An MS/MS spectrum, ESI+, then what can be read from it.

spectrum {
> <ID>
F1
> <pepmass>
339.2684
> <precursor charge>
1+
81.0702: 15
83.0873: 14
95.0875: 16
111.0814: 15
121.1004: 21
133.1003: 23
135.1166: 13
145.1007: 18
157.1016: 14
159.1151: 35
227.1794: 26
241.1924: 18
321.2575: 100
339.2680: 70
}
Composition C24H35O+; not identified further. Confidence 0.94. Retention time: 5.9 min.
Peak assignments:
m/z 81.0702 C6H9+
m/z 111.0814 C7H11O+
m/z 121.1004 C9H13+
m/z 133.1003 C10H13+
m/z 135.1166 C10H15+
m/z 145.1007 C11H13+ (C13H22O lost)
m/z 157.1016 C12H13+ (C12H22O lost)
m/z 227.1794 C17H23+ (C7H12O lost)
m/z 321.2575 C24H33+ (H2O lost)
m/z 339.2680 C24H35O+ (precursor)
Possible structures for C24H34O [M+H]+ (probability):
0.15 CC12CCC3C(CCC4CC(=C5C=CC=C5)CCC43C)C1CCC2O
0.85 not listed

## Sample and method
Acquired on: maXis
Study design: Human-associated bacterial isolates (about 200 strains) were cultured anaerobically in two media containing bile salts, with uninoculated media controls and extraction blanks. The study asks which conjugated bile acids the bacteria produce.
Sample metadata: method: polar C18 reverse phase, positive ESI, maXis Q-ToF; extract: methanol; medium: fecal culture medium with bile salts; time: 72 h anaerobic incubation; strain: Propionibacterium acnes HL053PA1; run type: medium control
Project: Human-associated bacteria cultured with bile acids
